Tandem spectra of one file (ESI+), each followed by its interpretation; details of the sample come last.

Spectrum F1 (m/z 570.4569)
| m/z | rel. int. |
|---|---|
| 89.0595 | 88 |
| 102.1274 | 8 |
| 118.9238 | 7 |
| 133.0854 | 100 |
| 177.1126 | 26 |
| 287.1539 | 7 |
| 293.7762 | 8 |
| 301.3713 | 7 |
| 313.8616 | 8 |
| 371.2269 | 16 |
C29H64NO9+; most likely C29H60O9 as [M+NH4]+. No structure assigned. Likely class: Organooxygen compounds. tR 21.5 min. CE 30.
Peak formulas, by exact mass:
  371.2269 C16H35O9+ (C13H29N lost)
  177.1126 C8H17O4+
  133.0854 C6H13O3+
  89.0595 C4H9O2+
Candidates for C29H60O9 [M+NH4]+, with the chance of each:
  0.26 CCCCCCCCCCCC(C)OCCOCCOCCOCCOCCOCCOCCOCCO
  0.14 CCCCCCCCCCCCCOCCOCCOCCOCCOCCOCCOCCOCCO
  0.04 CCCCCCCCCCC(CC)OCCOCCOCCOCCOCCOCCOCCOCCO (in silico)
  0.03 CCCCCCC(CCCCCC)OCCOCCOCCOCCOCCOCCOCCOCCO (in silico)
  0.53 not listed

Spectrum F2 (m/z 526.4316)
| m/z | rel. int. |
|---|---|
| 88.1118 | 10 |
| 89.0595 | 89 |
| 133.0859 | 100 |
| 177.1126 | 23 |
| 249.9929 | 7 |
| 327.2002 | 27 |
C27H60NO8+; most likely C27H56O8 as [M+NH4]+. No structure assigned. Likely class: Organooxygen compounds. tR 21.5 min. CE 30.
Peak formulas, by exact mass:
  327.2002 C14H31O8+ (C13H29N lost)
Candidates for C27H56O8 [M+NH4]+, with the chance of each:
  0.19 CCCCCCCCCCCCCOCCOCCOCCOCCOCCOCCOCCO
  0.10 CCCCCCCCCCCC(C)OCCOCCOCCOCCOCCOCCOCCO (in silico)
  0.71 not listed

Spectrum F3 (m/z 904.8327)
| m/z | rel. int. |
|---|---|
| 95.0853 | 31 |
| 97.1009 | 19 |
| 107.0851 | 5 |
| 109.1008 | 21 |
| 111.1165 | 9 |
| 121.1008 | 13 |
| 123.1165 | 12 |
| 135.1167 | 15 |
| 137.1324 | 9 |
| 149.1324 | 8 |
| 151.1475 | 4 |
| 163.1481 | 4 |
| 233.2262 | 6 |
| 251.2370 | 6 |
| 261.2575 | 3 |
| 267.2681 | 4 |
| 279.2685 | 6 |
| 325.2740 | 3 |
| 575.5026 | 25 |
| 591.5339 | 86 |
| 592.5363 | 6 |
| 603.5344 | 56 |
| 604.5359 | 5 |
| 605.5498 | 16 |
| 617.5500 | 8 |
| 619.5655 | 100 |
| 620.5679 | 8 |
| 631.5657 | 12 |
Lipid: TG 54:2 (C57H106O6, [M+NH4]+). tR 21.5 min. CE 30.
Peak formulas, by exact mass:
  631.5657 C41H75O4+
  619.5655 C40H75O4+
  617.5500 C40H73O4+
  605.5498 C39H73O4+
  603.5344 C39H71O4+
  591.5339 C38H71O4+
  575.5026 C37H67O4+
  279.2685 C19H35O+
  251.2370 C17H31O+
  233.2262 C17H29+
  149.1324 C11H17+
  137.1324 C10H17+
  135.1167 C10H15+
  123.1165 C9H15+
  121.1008 C9H13+
  111.1165 C8H15+
  109.1008 C8H13+
  107.0851 C8H11+
  97.1009 C7H13+
  95.0853 C7H11+

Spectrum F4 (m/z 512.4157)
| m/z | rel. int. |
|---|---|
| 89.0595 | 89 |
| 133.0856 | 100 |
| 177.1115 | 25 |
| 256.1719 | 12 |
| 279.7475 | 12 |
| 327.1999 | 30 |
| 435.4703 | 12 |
C26H58NO8+; most likely C26H54O8 as [M+NH4]+. No structure assigned. Likely class: Organooxygen compounds. tR 21.5 min. CE 30.
Peak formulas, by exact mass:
  327.1999 C14H31O8+ (C12H27N lost)
  177.1115 C8H17O4+
  133.0856 C6H13O3+
  89.0595 C4H9O2+
Candidates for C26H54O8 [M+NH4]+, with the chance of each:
  0.30 Dodecylheptaglycol, CCCCCCCCCCCCOCCOCCOCCOCCOCCOCCOCCO
  0.05 CCCCCCCCCCC(C)OCCOCCOCCOCCOCCOCCOCCO (in silico)
  0.65 not listed

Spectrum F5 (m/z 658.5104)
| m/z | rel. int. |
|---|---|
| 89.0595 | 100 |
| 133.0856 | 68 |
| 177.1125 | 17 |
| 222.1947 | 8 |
C33H72NO11+; most likely C33H68O11 as [M+NH4]+. No structure assigned. Likely class: Organooxygen compounds. tR 21.5 min. CE 30.
Peak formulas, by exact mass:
  177.1125 C8H17O4+
  133.0856 C6H13O3+
  89.0595 C4H9O2+
Candidates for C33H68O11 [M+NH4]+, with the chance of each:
  0.30 C13-Alcohol-10-ethoxylate, CCCCCCCCCCCCCOCCOCCOCCOCCOCCOCCOCCOCCOCCOCCO
  0.04 CC(C)CCCCCCCCCCOCCOCCOCCOCCOCCOCCOCCOCCOCCOCCO
  0.66 not listed

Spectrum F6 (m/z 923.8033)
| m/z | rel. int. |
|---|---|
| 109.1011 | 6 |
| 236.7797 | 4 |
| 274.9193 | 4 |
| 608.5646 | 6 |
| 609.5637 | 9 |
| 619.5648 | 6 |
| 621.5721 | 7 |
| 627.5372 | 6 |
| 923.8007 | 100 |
No annotation. tR 21.5 min. CE 30.

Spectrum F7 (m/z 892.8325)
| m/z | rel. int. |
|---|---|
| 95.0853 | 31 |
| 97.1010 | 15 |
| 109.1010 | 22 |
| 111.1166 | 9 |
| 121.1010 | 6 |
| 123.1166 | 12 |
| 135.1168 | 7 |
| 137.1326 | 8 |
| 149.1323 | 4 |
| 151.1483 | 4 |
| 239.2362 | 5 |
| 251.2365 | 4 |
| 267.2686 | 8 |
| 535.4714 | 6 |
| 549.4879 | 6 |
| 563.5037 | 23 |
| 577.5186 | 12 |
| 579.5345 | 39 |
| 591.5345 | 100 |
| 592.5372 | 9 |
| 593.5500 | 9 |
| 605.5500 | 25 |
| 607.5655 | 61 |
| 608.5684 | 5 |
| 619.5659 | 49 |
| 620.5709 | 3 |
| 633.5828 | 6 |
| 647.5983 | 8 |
triacylglycerol; TG 53:1; C56H106O6; [M+NH4]+. tR 21.5 min. CE 30.
Peak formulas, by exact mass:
  619.5659 C40H75O4+
  607.5655 C39H75O4+
  605.5500 C39H73O4+
  593.5500 C38H73O4+
  591.5345 C38H71O4+
  579.5345 C37H71O4+
  577.5186 C37H69O4+
  563.5037 C36H67O4+
  549.4879 C35H65O4+
  535.4714 C34H63O4+
  267.2686 C18H35O+
  239.2362 C16H31O+
  149.1323 C11H17+
  137.1326 C10H17+
  135.1168 C10H15+
  123.1166 C9H15+
  121.1010 C9H13+
  111.1166 C8H15+
  109.1010 C8H13+
  97.1010 C7H13+
  95.0853 C7H11+

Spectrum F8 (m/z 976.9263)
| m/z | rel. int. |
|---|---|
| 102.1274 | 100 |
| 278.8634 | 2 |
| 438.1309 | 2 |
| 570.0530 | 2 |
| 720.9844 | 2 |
Ion formula C62H122NO6+; adduct and structure open. Likely class: Glycerolipids. tR 21.5 min. CE 30.

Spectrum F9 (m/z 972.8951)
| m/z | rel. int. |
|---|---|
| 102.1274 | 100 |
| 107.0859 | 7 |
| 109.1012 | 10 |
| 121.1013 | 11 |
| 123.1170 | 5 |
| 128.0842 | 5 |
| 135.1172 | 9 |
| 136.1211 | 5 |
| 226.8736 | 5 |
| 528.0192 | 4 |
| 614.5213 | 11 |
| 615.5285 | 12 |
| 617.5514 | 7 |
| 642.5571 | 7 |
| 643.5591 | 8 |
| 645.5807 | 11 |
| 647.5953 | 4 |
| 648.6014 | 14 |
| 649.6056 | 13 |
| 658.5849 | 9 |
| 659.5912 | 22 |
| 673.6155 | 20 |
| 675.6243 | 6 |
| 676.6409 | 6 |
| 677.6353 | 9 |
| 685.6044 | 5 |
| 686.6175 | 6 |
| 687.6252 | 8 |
Ion formula C62H118NO6+; adduct and structure open. Likely class: Glycerolipids. tR 21.5 min. CE 30.
Peak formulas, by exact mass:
  687.6252 C45H83O4+
  647.5953 C42H79O4+
  645.5807 C42H77O4+
  135.1172 C10H15+
  123.1170 C9H15+
  121.1013 C9H13+
  109.1012 C8H13+
  107.0859 C8H11+

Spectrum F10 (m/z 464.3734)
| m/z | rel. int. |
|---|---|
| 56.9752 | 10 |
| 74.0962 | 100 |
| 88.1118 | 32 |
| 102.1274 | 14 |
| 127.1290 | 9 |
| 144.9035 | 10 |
Ion formula C28H50NO4+; adduct and structure open. tR 21.5 min. CE 30.
Peak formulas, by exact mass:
  102.1274 C6H16N+
  88.1118 C5H14N+
  74.0962 C4H12N+

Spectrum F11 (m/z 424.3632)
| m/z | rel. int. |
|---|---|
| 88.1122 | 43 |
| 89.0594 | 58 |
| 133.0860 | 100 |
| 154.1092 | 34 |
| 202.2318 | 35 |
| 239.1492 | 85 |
Ion formula C22H50NO6+; adduct and structure open. Likely class: Organooxygen compounds. tR 21.5 min. CE 30.
Peak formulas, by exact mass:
  239.1492 C10H23O6+ (C12H27N lost)

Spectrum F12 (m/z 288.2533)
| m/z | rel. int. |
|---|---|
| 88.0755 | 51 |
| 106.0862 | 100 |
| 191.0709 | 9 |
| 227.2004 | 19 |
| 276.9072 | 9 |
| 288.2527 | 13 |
Lauryl diethanolamide, CCCCCCCCCCCC(=O)N(CCO)CCO or a close isomer (C16H33NO3, [M+H]+). Likely class: Fatty Acyls. tR 21.5 min. CE 30.
Peak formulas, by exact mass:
  288.2527 C16H34NO3+ (precursor)
  227.2004 C14H27O2+ (C2H7NO lost)
  106.0862 C4H12NO2+ (C12H22O lost)
  88.0755 C4H10NO+
Candidates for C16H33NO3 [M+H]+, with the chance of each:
  0.16 Lauryl diethanolamide, CCCCCCCCCCCC(=O)N(CCO)CCO
  0.84 not listed

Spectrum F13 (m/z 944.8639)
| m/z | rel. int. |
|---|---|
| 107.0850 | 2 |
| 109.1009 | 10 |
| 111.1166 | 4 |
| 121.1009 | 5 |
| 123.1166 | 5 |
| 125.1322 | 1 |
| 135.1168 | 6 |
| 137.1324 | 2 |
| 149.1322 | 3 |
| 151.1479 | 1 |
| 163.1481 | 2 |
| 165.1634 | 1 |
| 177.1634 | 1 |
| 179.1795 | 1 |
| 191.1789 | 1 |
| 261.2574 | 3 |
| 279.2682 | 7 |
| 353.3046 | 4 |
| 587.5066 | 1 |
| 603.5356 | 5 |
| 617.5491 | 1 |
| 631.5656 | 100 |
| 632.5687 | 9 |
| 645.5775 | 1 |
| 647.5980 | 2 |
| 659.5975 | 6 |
Level 3: TG 57:3 | C60H110O6 | [M+NH4]+. tR 21.5 min. CE 30.
Peak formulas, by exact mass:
  659.5975 C43H79O4+
  631.5656 C41H75O4+
  353.3046 C22H41O3+
  279.2682 C19H35O+
  135.1168 C10H15+
  123.1166 C9H15+
  121.1009 C9H13+
  109.1009 C8H13+

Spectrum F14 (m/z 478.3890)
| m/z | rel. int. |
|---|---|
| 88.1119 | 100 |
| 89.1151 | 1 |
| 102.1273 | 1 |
Ion formula C29H52NO4+; adduct and structure open. Likely class: Steroids and steroid derivatives. tR 21.5 min. CE 30.
Peak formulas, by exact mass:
  88.1119 C5H14N+

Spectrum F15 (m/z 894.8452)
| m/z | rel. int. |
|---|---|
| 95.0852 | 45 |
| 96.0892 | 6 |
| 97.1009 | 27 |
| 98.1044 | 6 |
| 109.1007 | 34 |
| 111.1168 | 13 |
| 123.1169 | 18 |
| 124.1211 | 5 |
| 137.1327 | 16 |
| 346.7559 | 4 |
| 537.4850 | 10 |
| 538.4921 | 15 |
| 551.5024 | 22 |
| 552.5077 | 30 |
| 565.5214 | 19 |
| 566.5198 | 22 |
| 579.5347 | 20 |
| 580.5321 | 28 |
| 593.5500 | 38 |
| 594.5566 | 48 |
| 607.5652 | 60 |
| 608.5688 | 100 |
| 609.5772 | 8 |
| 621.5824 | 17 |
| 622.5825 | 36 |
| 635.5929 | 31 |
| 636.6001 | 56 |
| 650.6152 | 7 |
Level 3: TG 53:0 | C56H108O6 | [M+NH4]+. tR 21.6 min. CE 30.
Peak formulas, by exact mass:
  607.5652 C39H75O4+
  593.5500 C38H73O4+
  579.5347 C37H71O4+
  551.5024 C35H67O4+
  137.1327 C10H17+
  123.1169 C9H15+
  111.1168 C8H15+
  109.1007 C8H13+
  97.1009 C7H13+
  95.0852 C7H11+

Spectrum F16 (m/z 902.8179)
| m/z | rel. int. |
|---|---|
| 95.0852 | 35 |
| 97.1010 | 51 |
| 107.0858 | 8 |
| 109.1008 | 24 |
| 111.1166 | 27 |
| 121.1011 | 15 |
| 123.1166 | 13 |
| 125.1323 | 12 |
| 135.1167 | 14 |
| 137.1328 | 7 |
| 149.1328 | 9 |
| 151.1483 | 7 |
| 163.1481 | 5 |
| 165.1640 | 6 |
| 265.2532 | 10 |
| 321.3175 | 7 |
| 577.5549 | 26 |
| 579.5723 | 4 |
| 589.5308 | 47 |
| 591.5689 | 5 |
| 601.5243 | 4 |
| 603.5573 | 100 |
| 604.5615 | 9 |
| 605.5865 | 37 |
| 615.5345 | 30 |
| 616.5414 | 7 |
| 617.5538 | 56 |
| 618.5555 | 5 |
Ion formula C57H108NO6+; adduct and structure open. Likely class: Glycerolipids. tR 21.6 min. CE 30.
Peak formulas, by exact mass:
  615.5345 C40H71O4+
  605.5865 C40H77O3+
  603.5573 C39H73NO3+•
  591.5689 C39H75O3+
  577.5549 C38H73O3+
  165.1640 C12H21+
  163.1481 C12H19+
  151.1483 C11H19+
  149.1328 C11H17+
  137.1328 C10H17+
  135.1167 C10H15+
  125.1323 C9H17+
  123.1166 C9H15+
  121.1011 C9H13+
  111.1166 C8H15+
  109.1008 C8H13+
  107.0858 C8H11+
  97.1010 C7H13+
  95.0852 C7H11+

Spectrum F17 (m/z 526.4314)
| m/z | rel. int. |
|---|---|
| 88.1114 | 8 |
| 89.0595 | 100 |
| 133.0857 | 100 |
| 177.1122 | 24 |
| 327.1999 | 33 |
C27H60NO8+; most likely C27H56O8 as [M+NH4]+. No structure assigned. Likely class: Organooxygen compounds. tR 21.6 min. CE 30.
Peak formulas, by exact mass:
  327.1999 C14H31O8+ (C13H29N lost)
Candidates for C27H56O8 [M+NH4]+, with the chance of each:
  0.19 CCCCCCCCCCCCCOCCOCCOCCOCCOCCOCCOCCO
  0.10 CCCCCCCCCCCC(C)OCCOCCOCCOCCOCCOCCOCCO (in silico)
  0.71 not listed

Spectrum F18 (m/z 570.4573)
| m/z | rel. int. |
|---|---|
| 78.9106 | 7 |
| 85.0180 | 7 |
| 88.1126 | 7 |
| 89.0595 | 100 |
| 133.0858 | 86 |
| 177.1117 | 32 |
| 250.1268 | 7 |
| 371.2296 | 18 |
C29H64NO9+; most likely C29H60O9 as [M+NH4]+. No structure assigned. Likely class: Organooxygen compounds. tR 21.6 min. CE 30.
Peak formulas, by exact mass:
  177.1117 C8H17O4+
  133.0858 C6H13O3+
  89.0595 C4H9O2+
Candidates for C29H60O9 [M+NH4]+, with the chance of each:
  0.26 CCCCCCCCCCCC(C)OCCOCCOCCOCCOCCOCCOCCOCCO
  0.14 CCCCCCCCCCCCCOCCOCCOCCOCCOCCOCCOCCOCCO
  0.04 CCCCCCCCCCC(CC)OCCOCCOCCOCCOCCOCCOCCOCCO (in silico)
  0.03 CCCCCCC(CCCCCC)OCCOCCOCCOCCOCCOCCOCCOCCO (in silico)
  0.53 not listed

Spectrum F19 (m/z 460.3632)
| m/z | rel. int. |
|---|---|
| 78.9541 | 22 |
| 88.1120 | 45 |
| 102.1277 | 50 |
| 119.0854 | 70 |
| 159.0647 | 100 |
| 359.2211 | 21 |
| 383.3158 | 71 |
Ion formula C25H50NO6+; adduct and structure open. tR 21.6 min. CE 30.
Peak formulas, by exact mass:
  383.3158 C23H43O4+ (C2H7NO2 lost)
  159.0647 C7H11O4+
  119.0854 C9H11+

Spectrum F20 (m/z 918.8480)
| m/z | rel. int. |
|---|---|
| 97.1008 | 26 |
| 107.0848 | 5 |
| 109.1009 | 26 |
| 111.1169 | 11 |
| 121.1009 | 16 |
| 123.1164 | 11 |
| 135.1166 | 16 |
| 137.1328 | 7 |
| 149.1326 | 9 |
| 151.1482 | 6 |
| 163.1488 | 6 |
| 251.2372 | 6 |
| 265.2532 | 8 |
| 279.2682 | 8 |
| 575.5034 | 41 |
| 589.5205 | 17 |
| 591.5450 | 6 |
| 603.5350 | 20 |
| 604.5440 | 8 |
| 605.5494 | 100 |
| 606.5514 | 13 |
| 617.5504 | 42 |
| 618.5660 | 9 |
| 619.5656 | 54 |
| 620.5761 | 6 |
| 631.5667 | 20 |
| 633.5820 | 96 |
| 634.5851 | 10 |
[M+NH4]+ of TG 55:2, C58H108O6 (rule-based lipid annotation). tR 21.6 min. CE 30.
Peak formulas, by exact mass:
  633.5820 C41H77O4+
  631.5667 C41H75O4+
  619.5656 C40H75O4+
  618.5660 C36H76NO6+
  617.5504 C40H73O4+
  605.5494 C39H73O4+
  603.5350 C39H71O4+
  575.5034 C37H67O4+
  279.2682 C19H35O+
  251.2372 C17H31O+
  163.1488 C12H19+
  151.1482 C11H19+
  149.1326 C11H17+
  137.1328 C10H17+
  135.1166 C10H15+
  123.1164 C9H15+
  121.1009 C9H13+
  111.1169 C8H15+
  109.1009 C8H13+
  107.0848 C8H11+
  97.1008 C7H13+

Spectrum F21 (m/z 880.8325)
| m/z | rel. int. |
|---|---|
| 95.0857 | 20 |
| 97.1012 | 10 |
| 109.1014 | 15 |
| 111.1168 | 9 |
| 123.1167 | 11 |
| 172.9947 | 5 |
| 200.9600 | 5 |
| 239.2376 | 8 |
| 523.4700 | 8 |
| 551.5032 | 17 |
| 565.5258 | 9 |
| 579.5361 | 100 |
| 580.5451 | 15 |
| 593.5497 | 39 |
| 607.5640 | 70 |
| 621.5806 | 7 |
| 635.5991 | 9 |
Level 3: TG 52:0 | C55H106O6 | [M+NH4]+. tR 21.6 min. CE 30.
Peak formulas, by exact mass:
  621.5806 C40H77O4+
  607.5640 C39H75O4+
  593.5497 C38H73O4+
  551.5032 C35H67O4+
  523.4700 C33H63O4+
  123.1167 C9H15+
  111.1168 C8H15+
  109.1014 C8H13+
  97.1012 C7H13+
  95.0857 C7H11+

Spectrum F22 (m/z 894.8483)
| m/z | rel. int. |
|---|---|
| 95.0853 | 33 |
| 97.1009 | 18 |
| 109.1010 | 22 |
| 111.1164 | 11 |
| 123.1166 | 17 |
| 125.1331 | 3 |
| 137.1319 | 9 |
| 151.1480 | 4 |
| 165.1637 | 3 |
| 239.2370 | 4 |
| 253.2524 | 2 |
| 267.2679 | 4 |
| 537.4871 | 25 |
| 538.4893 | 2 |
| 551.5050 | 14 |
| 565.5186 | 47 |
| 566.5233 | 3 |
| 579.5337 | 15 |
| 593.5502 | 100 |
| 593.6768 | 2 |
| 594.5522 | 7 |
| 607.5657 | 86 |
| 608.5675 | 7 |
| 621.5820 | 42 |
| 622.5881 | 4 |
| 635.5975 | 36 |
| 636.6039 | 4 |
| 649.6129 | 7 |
[M+NH4]+ of TG 53:0, C56H108O6 (rule-based lipid annotation). Only the total of carbons and double bonds is known. tR 21.6 min. CE 30.
Peak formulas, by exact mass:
  649.6129 C42H81O4+
  635.5975 C41H79O4+
  621.5820 C40H77O4+
  607.5657 C39H75O4+
  593.5502 C38H73O4+
  579.5337 C37H71O4+
  565.5186 C36H69O4+
  537.4871 C34H65O4+
  239.2370 C16H31O+
  137.1319 C10H17+
  123.1166 C9H15+
  111.1164 C8H15+
  109.1010 C8H13+
  97.1009 C7H13+
  95.0853 C7H11+

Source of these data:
Sample origin: Caenorhabditis elegans
Mass spectrometer: Thermo Orbitrap ID-X Tribrid
Material: whole worms (day 1 adults)
Time: day 1 adult
Method: positive mode lipidomics, C18
Medium: NGM plates with OP50, 51 mM NaCl
Genotype: wild type
This injection: sample source: C.Elegans tissue
Dataset: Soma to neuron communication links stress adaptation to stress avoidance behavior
